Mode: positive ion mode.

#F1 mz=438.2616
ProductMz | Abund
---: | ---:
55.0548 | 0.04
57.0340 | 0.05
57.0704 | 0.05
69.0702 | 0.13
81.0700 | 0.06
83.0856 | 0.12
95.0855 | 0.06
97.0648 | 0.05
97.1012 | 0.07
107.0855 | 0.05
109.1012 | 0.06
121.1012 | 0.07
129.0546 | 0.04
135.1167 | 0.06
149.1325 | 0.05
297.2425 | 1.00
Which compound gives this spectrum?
Level 3: LPE 15:1 | C20H40NO7P | [M+H]+. The chain is known only by its carbons and double bonds. Observed at 328 s.
Annotated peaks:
  297.2425 C18H33O3+
  149.1325 C11H17+
  129.0546 C6H9O3+
  109.1012 C8H13+
  107.0855 C8H11+
  97.1012 C7H13+
  97.0648 C6H9O+
  95.0855 C7H11+
  83.0856 C6H11+
  81.0700 C6H9+
  69.0702 C5H9+
  57.0704 C4H9+
  57.0340 C3H5O+
  55.0548 C4H7+

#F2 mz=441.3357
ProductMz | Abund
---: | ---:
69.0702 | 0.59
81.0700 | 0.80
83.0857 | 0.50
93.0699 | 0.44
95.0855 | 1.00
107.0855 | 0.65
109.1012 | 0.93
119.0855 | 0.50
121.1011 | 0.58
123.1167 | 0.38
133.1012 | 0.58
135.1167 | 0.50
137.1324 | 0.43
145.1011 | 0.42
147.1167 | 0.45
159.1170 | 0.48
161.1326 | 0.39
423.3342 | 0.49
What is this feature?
Level 3: related to the [M+H-H2O]+ ion of enoxolone, CC1(C(=O)O)CCC2(C)CCC3(C)C(=CC(=O)C4C5(C)CCC(O)C(C)(C)C5CCC43C)C2C1, with -C (-12.0000 Da). Ion formula C29H45O3+. The scaffold is a hypothesis. Observed at 332 s.
Annotated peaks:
  137.1324 C10H17+
  119.0855 C9H11+
  109.1012 C8H13+
  107.0855 C8H11+
  95.0855 C7H11+
  93.0699 C7H9+
  83.0857 C6H11+
  81.0700 C6H9+
  69.0702 C5H9+

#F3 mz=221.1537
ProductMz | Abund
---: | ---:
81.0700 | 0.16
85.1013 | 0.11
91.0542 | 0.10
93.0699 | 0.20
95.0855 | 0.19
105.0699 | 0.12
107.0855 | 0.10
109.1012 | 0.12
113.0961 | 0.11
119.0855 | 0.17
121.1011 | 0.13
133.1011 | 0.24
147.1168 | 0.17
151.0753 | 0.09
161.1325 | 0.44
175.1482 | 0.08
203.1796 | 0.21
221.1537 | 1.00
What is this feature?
The ion is C14H21O2+. Confidence 1.00. Observed at 327 s.
Annotated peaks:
  221.1537 C14H21O2+ precursor
  175.1482 C13H19+ (CH2O2 lost)
  151.0753 C9H11O2+ (C5H10 lost)
  119.0855 C9H11+
  113.0961 C7H13O+
  109.1012 C8H13+
  107.0855 C8H11+
  105.0699 C8H9+
  95.0855 C7H11+
  93.0699 C7H9+
  91.0542 C7H7+
  85.1013 C6H13+
  81.0700 C6H9+

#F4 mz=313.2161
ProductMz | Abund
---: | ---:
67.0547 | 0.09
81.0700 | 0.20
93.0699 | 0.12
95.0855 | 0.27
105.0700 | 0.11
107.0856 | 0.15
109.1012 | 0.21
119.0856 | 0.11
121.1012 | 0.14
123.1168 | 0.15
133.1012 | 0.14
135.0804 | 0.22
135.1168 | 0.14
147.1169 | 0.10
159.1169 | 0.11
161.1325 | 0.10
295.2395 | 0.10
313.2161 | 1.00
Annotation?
The ion is C21H29O2+. Confidence 1.00. Observed at 327 s.
Possible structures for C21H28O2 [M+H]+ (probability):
  C=CCC1(O)CCC2C3CCC4=C(CCC(=O)C4)C3=CCC21C: 0.11
  dydrogesterone, CC(=O)C1CCC2C3C=CC4=CC(=O)CCC4(C)C3CCC12C: 0.04
  none of these: 0.85
Annotated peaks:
  313.2161 C21H29O2+ precursor
  119.0856 C9H11+
  109.1012 C8H13+
  107.0856 C8H11+
  105.0700 C8H9+
  95.0855 C7H11+
  93.0699 C7H9+
  81.0700 C6H9+
  67.0547 C5H7+

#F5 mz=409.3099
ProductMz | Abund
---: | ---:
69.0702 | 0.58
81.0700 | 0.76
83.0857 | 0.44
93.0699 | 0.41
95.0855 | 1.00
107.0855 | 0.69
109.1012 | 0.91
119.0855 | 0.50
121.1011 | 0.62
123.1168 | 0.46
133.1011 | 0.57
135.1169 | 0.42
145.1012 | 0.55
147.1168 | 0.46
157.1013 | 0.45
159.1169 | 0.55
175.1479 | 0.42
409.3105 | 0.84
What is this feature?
The ion is C28H41O2+. Confidence 1.00. Observed at 326 s.
Annotated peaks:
  409.3105 C28H41O2+ precursor
  175.1479 C13H19+
  119.0855 C9H11+
  109.1012 C8H13+
  107.0855 C8H11+
  95.0855 C7H11+
  93.0699 C7H9+
  83.0857 C6H11+
  81.0700 C6H9+
  69.0702 C5H9+

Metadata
Source given for the study: environmental samples
Instrument: Q Exactive
Sample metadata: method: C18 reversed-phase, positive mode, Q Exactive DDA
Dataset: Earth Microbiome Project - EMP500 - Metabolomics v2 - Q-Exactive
